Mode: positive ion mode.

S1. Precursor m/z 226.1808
- 67.0544,33%
- 81.0700,78% [C6H9+ (loss of C7H15NO2)]
- 93.0701,25% [C7H9+ (loss of C6H15NO2)]
- 95.0858,74% [C7H11+ (loss of C6H13NO2)]
- 107.0857,55% [C8H11+ (loss of C5H13NO2)]
- 131.0860,26% [C10H11+ (loss of C3H13NO2)]
- 149.1326,27% [C11H17+ (loss of C2H7NO2)]
- 163.1486,43% [C12H19+ (loss of CH5NO2)]
- 173.1329,92% [C13H17+ (loss of 2 H2O + NH3)]
- 180.1751,36% [C12H22N+ (loss of CH2O2)]
- 191.1437,34% [C13H19O+ (loss of H2O + NH3)]
- 208.0973,32%
- 209.1539,31% [C13H21O2+ (loss of NH3)]
- 226.1802,100% [C13H24NO2+ (precursor)]
Assignment: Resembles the [M+H-H2O]+ spectrum of Brassylic acid (O=C(O)CCCCCCCCCCCC(=O)O, m/z 227.1642); the precursor differs by +HN -O. (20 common, 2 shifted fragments) That gives C13H24NO2+. The scaffold is a hypothesis. It comes off at 195 s. CE 30.

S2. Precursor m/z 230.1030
- 81.0337,47% [C5H5O+ (loss of C5H11NO4)]
- 96.0447,5% [C5H6NO+ (loss of C5H10O4)]
- 98.0604,6% [C5H8NO+ (loss of C5H8O4)]
- 111.0447,4% [C6H7O2+ (loss of C4H9NO3)]
- 124.0760,3% [C7H10NO+ (loss of C3H6O4)]
- 129.0550,4% [C6H9O3+ (loss of C4H7NO2)]
- 140.0707,12% [C7H10NO2+ (loss of C3H6O3)]
- 152.0713,8% [C8H10NO2+ (loss of C2H6O3)]
- 166.0864,4% [C9H12NO2+ (loss of CH2O2 + H2O)]
- 182.0817,21% [C9H12NO3+ (loss of CH4O2)]
- 188.0923,4% [C8H14NO4+ (loss of C2H2O)]
- 194.0815,6% [C10H12NO3+ (loss of 2 H2O)]
- 212.0922,17% [C10H14NO4+ (loss of H2O)]
- 230.1032,100% [C10H16NO5+ (precursor)]
Assignment: The ion is C10H16NO5+. It comes off at 192 s. CE 30.

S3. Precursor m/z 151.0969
- 89.0599,100% [C4H9O2+ (loss of C2H6O2)]
- 91.0694,5%
- 92.0727,9%
- 107.0702,3%
- 151.0956,12% [C6H15O4+ (precursor)]
Assignment: Ion C6H15O4+, likely [M+H]+ of C6H14O4; structure open. It comes off at 193 s. CE 30.
Candidates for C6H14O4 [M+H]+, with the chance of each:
Triethylene glycol, OCCOCCOCCO: 46%
something else: 54%

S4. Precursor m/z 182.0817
- 81.0335,4%
- 122.0601,5% [C7H8NO+ (loss of C2H4O2)]
- 136.0762,18% [C8H10NO+ (loss of CH2O2)]
- 154.0867,5% [C8H12NO2+ (loss of CO)]
- 164.0710,100% [C9H10NO2+ (loss of H2O)]
- 182.0816,78% [C9H12NO3+ (precursor)]
Assignment: The ion is C9H12NO3+. It comes off at 193 s. CE 30.

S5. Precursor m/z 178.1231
- 88.0217,1%
- 119.0495,1% [C8H7O+ (loss of C3H9N)]
- 120.0808,3% [C8H10N+ (loss of C3H6O)]
- 146.0327,2%
- 178.1231,100% [C11H16NO+ (precursor)]
Assignment: The ion is C11H16NO+. It comes off at 197 s. CE 30.
Candidates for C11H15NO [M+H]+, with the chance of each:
4-anilinopentan-2-one, CC(=O)CC(C)Nc1ccccc1: 12%
something else: 88%

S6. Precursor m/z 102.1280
- 58.0655,5% [C3H8N+ (loss of C3H8)]
- 60.0811,39% [C3H10N+ (loss of C3H6)]
- 72.0810,1%
- 74.0602,2%
- 74.0966,12% [C4H12N+ (loss of C2H4)]
- 102.1280,100% [C6H16N+ (precursor)]
Assignment: The ion is C6H16N+. Likely class: Organonitrogen compounds. It comes off at 197 s. CE 30.

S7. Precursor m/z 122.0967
- 79.0544,1% [C6H7+ (loss of C2H5N)]
- 81.0702,1% [C6H9+ (loss of C2H3N)]
- 107.0733,1% [C7H9N+•]
- 122.0967,100% [C8H12N+ (precursor)]
Assignment: The ion is C8H12N+. It comes off at 192 s. CE 30.

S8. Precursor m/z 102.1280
- 57.0702,1% [C4H9+ (loss of C2H7N)]
- 58.0656,4% [C3H8N+ (loss of C3H8)]
- 60.0811,36% [C3H10N+ (loss of C3H6)]
- 74.0604,1%
- 74.0966,12% [C4H12N+ (loss of C2H4)]
- 102.1280,100% [C6H16N+ (precursor)]
Assignment: The ion is C6H16N+. Likely class: Organonitrogen compounds. It comes off at 194 s. CE 30.

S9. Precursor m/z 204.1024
- 51.0233,1% [C4H3+ (loss of C8H11NO2)]
- 51.0264,1%
- 80.0495,1% [C5H6N+ (loss of C7H8O2)]
- 132.0818,1% [C9H10N+ (loss of C3H4O2)]
- 133.0890,2% [C9H11N+•]
- 161.0839,1% [C10H11NO+•]
- 189.0791,2% [C11H11NO2+•]
- 197.1827,1%
- 204.1025,100% [C12H14NO2+ (precursor)]
Assignment: The ion is C12H14NO2+. It comes off at 199 s. CE 30.
Candidates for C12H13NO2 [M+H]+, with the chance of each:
7-(Dimethylamino)-4-methylcoumarin, Cc1cc(=O)oc2cc(N(C)C)ccc12: 37%
something else: 63%

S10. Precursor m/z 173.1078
- 104.9484,1%
- 119.8412,1%
- 131.0858,4% [C10H11+ (loss of CH2N2)]
- 149.8918,1%
- 173.1078,100% [C11H13N2+ (precursor)]
Assignment: The ion is C11H13N2+. It comes off at 195 s. CE 30.

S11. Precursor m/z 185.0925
- 70.0653,17% [C4H8N+ (loss of C4H5NO3)]
- 95.0604,5% [C5H7N2+ (loss of C3H6O3)]
- 107.0603,22% [C6H7N2+ (loss of C2H6O3)]
- 117.9796,6%
- 119.0604,4% [C7H7N2+ (loss of CH6O3)]
- 121.0755,28% [C7H9N2+ (loss of CH2O2 + H2O)]
- 137.0711,6% [C7H9N2O+ (loss of CH4O2)]
- 139.0867,16% [C7H11N2O+ (loss of CH2O2)]
- 149.0713,92% [C8H9N2O+ (loss of 2 H2O)]
- 157.0979,5% [C7H13N2O2+ (loss of CO)]
- 167.0540,5%
- 167.0823,63% [C8H11N2O2+ (loss of H2O)]
- 179.1003,5%
- 185.0926,100% [C8H13N2O3+ (precursor)]
Assignment: Ion C8H13N2O3+, likely [M+H]+ of C8H12N2O3; structure open. Likely class: Diazines. It comes off at 193 s. CE 30.
Candidates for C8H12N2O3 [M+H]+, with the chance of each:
4-pyrazin-2-ylbutane-1,2,3-triol, OCC(O)C(O)Cc1cnccn1: 19%
3-[3-(hydroxymethyl)pyrazin-2-yl]propane-1,2-diol, OCc1nccnc1CC(O)CO: 18%
something else: 63%

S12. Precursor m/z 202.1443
- 99.0442,4%
- 143.0707,100% [C7H11O3+ (loss of C3H9N)]
- 202.1441,41% [C10H20NO3+ (precursor)]
Assignment: The ion is C10H20NO3+. It comes off at 195 s. CE 30.
Candidates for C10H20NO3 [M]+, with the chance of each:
trimethyl-[2-(4-oxopentanoyloxy)ethyl]azanium, CC(=O)CCC(=O)OCC[N+](C)(C)C: 35%
something else: 65%

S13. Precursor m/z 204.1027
- 51.0238,1% [C4H3+ (loss of C8H11NO2)]
- 51.0262,1%
- 81.0334,3% [C5H5O+ (loss of C7H9NO)]
- 123.0444,1% [C7H7O2+ (loss of C5H7N)]
- 133.0892,2% [C9H11N+•]
- 152.8560,1%
- 161.0838,1% [C10H11NO+•]
- 176.1064,1%
- 187.0605,1%
- 189.0784,1% [C11H11NO2+•]
- 196.0650,1%
- 204.1026,100% [C12H14NO2+ (precursor)]
Assignment: The ion is C12H14NO2+. It comes off at 192 s. CE 30.
Candidates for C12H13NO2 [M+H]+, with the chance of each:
7-(Dimethylamino)-4-methylcoumarin, Cc1cc(=O)oc2cc(N(C)C)ccc12: 26%
something else: 74%

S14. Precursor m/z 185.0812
- 121.0649,4% [C8H9O+ (loss of CH2O2 + H2O)]
- 139.0757,62% [C8H11O2+ (loss of CH2O2)]
- 149.0718,4%
- 167.0705,100% [C9H11O3+ (loss of H2O)]
Assignment: Ion C9H13O4+, likely [M+H]+ of C9H12O4; structure open. It comes off at 199 s. CE 30.

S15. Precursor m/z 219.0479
- 53.0390,16% [C4H5+ (loss of C8H6O2S)]
- 89.0597,5%
- 95.0494,67% [C6H7O+ (loss of C6H4OS)]
- 105.0448,23%
- 141.0009,100% [C6H5O2S+ (loss of C6H6)]
- 219.0479,100% [C12H11O2S+ (precursor)]
Assignment: The ion is C12H11O2S+. Likely class: Benzene and substituted derivatives. It comes off at 198 s. CE 30.

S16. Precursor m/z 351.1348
- 119.0495,4%
- 147.0444,100% [C9H7O2+]
Assignment: Ion C20H19N2O4+, likely [M+H]+ of C20H18N2O4; structure open. It comes off at 191 s. CE 30.
Candidates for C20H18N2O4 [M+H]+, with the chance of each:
O=C(C=Cc1ccc(O)cc1)NC(Cc1c[nH]c2ccccc12)C(=O)O: 38%
something else: 62%

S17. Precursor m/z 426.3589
- 60.0811,13% [C3H10N+]
- 85.0286,100% [C4H5O2+]
- 367.2839,4%
- 426.3592,81% [C25H48NO4+ (precursor)]
Assignment: acylcarnitine; CAR 18:1; C25H47NO4; [M+H]+. It comes off at 193 s. CE 30.

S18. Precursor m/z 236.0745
- 141.0009,25% [C6H5O2S+ (loss of C6H9N)]
- 158.0602,7% [C10H8NO+ (loss of C2H6OS)]
- 162.0543,8%
- 190.0868,28% [C11H12NO2+ (loss of CH2S)]
- 199.1414,15%
- 218.0820,38%
- 219.0476,100% [C12H11O2S+ (loss of NH3)]
Assignment: The ion is C12H14NO2S+. It comes off at 200 s. CE 30.

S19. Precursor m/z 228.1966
- 67.0546,29% [C5H7+ (loss of C8H19NO2)]
- 69.0702,22% [C5H9+ (loss of C8H17NO2)]
- 81.0702,43% [C6H9+ (loss of C7H17NO2)]
- 83.0857,40% [C6H11+ (loss of C7H15NO2)]
- 95.0858,100% [C7H11+ (loss of C6H15NO2)]
- 97.1016,32% [C7H13+ (loss of C6H13NO2)]
- 109.1015,76% [C8H13+ (loss of C5H13NO2)]
- 115.0871,23%
- 133.1016,24% [C10H13+ (loss of C3H13NO2)]
- 141.0009,24%
- 175.1486,69% [C13H19+ (loss of 2 H2O + NH3)]
- 193.1593,38% [C13H21O+ (loss of H2O + NH3)]
- 198.1097,18%
- 228.1961,21% [C13H26NO2+ (precursor)]
Assignment: The ion is C13H26NO2+. Likely class: Fatty Acyls. It comes off at 194 s. CE 30.

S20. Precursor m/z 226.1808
- 67.0546,29% [C5H7+ (loss of C8H17NO2)]
- 81.0701,78% [C6H9+ (loss of C7H15NO2)]
- 83.0857,26% [C6H11+ (loss of C7H13NO2)]
- 93.0700,36% [C7H9+ (loss of C6H15NO2)]
- 95.0858,69% [C7H11+ (loss of C6H13NO2)]
- 107.0856,51% [C8H11+ (loss of C5H13NO2)]
- 131.0858,37% [C10H11+ (loss of C3H13NO2)]
- 163.1485,36% [C12H19+ (loss of CH5NO2)]
- 173.1327,85% [C13H17+ (loss of 2 H2O + NH3)]
- 180.1756,25% [C12H22N+ (loss of CH2O2)]
- 191.1433,14% [C13H19O+ (loss of H2O + NH3)]
- 208.0967,14%
- 209.1546,34% [C13H21O2+ (loss of NH3)]
- 226.1804,100% [C13H24NO2+ (precursor)]
Assignment: The ion is C13H24NO2+. It comes off at 192 s. CE 30.

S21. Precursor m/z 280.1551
- 177.0549,6% [C10H9O3+ (loss of C5H13NO)]
- 221.0814,100% [C12H13O4+ (loss of C3H9N)]
- 280.1549,13% [C15H22NO4+ (precursor)]
Assignment: The ion is C15H22NO4+. It comes off at 196 s. CE 30.

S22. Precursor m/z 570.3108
- 70.0652,9% [C4H8N+]
- 161.1326,9% [C12H17+]
- 255.2114,23% [C19H27+]
- 353.1791,18% [C19H29O4S+]
- 365.2865,12%
- 394.3112,20% [C27H40NO+ (loss of C2H8O7S)]
- 412.3221,75% [C27H42NO2+ (loss of C2H6O6S)]
- 430.3318,17% [C27H44NO3+ (loss of C2H4O5S)]
- 454.3342,12%
- 463.2520,15% [C26H39O5S+ (loss of C3H9NO3)]
- 472.3423,14% [C29H46NO4+ (loss of H2O4S)]
- 492.2810,10%
- 510.2897,68% [C27H44NO6S+ (loss of C2H4O2)]
- 570.3112,100% [C29H48NO8S+ (precursor)]
Assignment: Ion C29H48NO8S+, likely [M+H]+ of C29H47NO8S; structure open. Likely class: Steroids and steroid derivatives. It comes off at 191 s. CE 30.

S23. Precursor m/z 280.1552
- 177.0548,5% [C10H9O3+ (loss of C5H13NO)]
- 221.0814,100% [C12H13O4+ (loss of C3H9N)]
- 245.0664,4%
- 280.1549,14% [C15H22NO4+ (precursor)]
Assignment: The ion is C15H22NO4+. It comes off at 192 s. CE 30.

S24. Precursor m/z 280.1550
- 177.0556,3%
- 221.0814,100% [C12H13O4+ (loss of C3H9N)]
- 280.1548,15% [C15H22NO4+ (precursor)]
Assignment: Ion C15H22NO4+, likely [M]+ of C15H22NO4; structure open. Likely class: Cinnamic acids and derivatives. It comes off at 200 s. CE 30.
Candidates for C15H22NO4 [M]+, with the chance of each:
Feruloylcholine, COc1cc(C=CC(=O)OCC[N+](C)(C)C)ccc1O: 46%
something else: 54%

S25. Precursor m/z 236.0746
- 50.9573,6%
- 141.0006,15% [C6H5O2S+ (loss of C6H9N)]
- 169.0253,6%
- 190.0871,11% [C11H12NO2+ (loss of CH2S)]
- 200.0719,39% [C12H10NO2+ (loss of H4S)]
- 201.1584,9%
- 218.0817,38%
- 219.0478,100% [C12H11O2S+ (loss of NH3)]
Assignment: The ion is C12H14NO2S+. It comes off at 192 s. CE 30.

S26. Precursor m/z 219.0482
- 53.0389,18% [C4H5+ (loss of C8H6O2S)]
- 77.0389,8% [C6H5+ (loss of C6H6O2S)]
- 94.0652,7%
- 95.0493,64% [C6H7O+ (loss of C6H4OS)]
- 105.0450,19%
- 141.0008,97% [C6H5O2S+ (loss of C6H6)]
- 219.0480,100% [C12H11O2S+ (precursor)]
Assignment: Ion C12H11O2S+, likely [M+H]+ of C12H10O2S; structure open. Likely class: Benzene and substituted derivatives. It comes off at 191 s. CE 30.
Candidates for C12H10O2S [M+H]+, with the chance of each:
Diphenylsulfone, O=S(=O)(c1ccccc1)c1ccccc1: 45%
something else: 55%

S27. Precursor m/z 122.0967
- 79.0544,1% [C6H7+ (loss of C2H5N)]
- 81.0700,1% [C6H9+ (loss of C2H3N)]
- 107.0729,1% [C7H9N+•]
- 122.0967,100% [C8H12N+ (precursor)]
Assignment: The ion is C8H12N+. It comes off at 195 s. CE 30.

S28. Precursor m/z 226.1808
- 67.0544,31% [C5H7+ (loss of C8H17NO2)]
- 81.0699,100% [C6H9+ (loss of C7H15NO2)]
- 83.0854,35% [C6H11+ (loss of C7H13NO2)]
- 93.0700,30% [C7H9+ (loss of C6H15NO2)]
- 95.0857,70% [C7H11+ (loss of C6H13NO2)]
- 107.0857,68% [C8H11+ (loss of C5H13NO2)]
- 131.0856,37% [C10H11+ (loss of C3H13NO2)]
- 163.1483,60% [C12H19+ (loss of CH5NO2)]
- 173.1331,94% [C13H17+ (loss of 2 H2O + NH3)]
- 180.1744,16% [C12H22N+ (loss of CH2O2)]
- 191.1427,34% [C13H19O+ (loss of H2O + NH3)]
- 208.0976,33%
- 209.1537,33% [C13H21O2+ (loss of NH3)]
- 226.1804,94% [C13H24NO2+ (precursor)]
Assignment: The ion is C13H24NO2+. It comes off at 199 s. CE 30.

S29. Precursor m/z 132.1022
- 58.0655,12% [C3H8N+ (loss of C3H6O2)]
- 59.0733,14%
- 86.0972,1% [C5H12N+ (loss of CH2O2)]
- 117.0571,1%
- 132.1023,100% [C6H14NO2+ (precursor)]
Assignment: The ion is C6H14NO2+. It comes off at 190 s. CE 30.
Candidates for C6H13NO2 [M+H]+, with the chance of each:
Alanine betaine, CC(C(=O)[O-])[N+](C)(C)C: 27%
something else: 73%

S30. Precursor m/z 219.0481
- 53.0390,17% [C4H5+ (loss of C8H6O2S)]
- 57.0702,3%
- 77.0389,4%
- 89.0599,4%
- 95.0494,65% [C6H7O+ (loss of C6H4OS)]
- 105.0451,20%
- 141.0009,100% [C6H5O2S+ (loss of C6H6)]
- 219.0481,95% [C12H11O2S+ (precursor)]
Assignment: Ion C12H11O2S+, likely [M+H]+ of C12H10O2S; structure open. Likely class: Benzene and substituted derivatives. It comes off at 195 s. CE 30.
Candidates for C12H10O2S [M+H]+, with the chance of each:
Diphenylsulfone, O=S(=O)(c1ccccc1)c1ccccc1: 45%
something else: 55%

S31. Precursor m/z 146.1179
- 60.0810,4%
- 87.0443,100% [C4H7O2+ (loss of C3H9N)]
- 146.1179,10% [C7H16NO2+ (precursor)]
Assignment: The ion is C7H16NO2+. It comes off at 194 s. CE 30.

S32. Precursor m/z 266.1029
- 177.0546,10% [C10H9O3+ (loss of C3H7NO2)]
- 191.0707,100% [C11H11O3+ (loss of C2H5NO2)]
- 248.0973,5%
- 266.1034,10% [C13H16NO5+ (precursor)]
Assignment: Tentative composition C13H16NO5+. It comes off at 198 s. CE 30.

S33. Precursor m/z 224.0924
- 144.0809,9% [C10H10N+ (loss of CH4O4)]
- 155.9747,4%
- 156.9827,1%
- 162.0555,7% [C9H8NO2+ (loss of C2H6O2)]
- 164.0709,4% [C9H10NO2+ (loss of C2H4O2)]
- 177.9568,3%
- 178.0864,2% [C10H12NO2+ (loss of CH2O2)]
- 188.0706,7% [C11H10NO2+ (loss of 2 H2O)]
- 200.9727,6%
- 206.0817,32% [C11H12NO3+ (loss of H2O)]
- 224.0921,100% [C11H14NO4+ (precursor)]
Assignment: The ion is C11H14NO4+. It comes off at 193 s. CE 30.

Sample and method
Sample origin: Homo sapiens
Acquired on: Thermo Q Exactive Plus Orbitrap
Study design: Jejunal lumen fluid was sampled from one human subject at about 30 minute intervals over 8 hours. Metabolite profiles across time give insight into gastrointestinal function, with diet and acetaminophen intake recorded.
Sample: method: HILIC, positive mode; time: time point 13; material: jejunum lumen supernatant; factor: Time point 13
Project: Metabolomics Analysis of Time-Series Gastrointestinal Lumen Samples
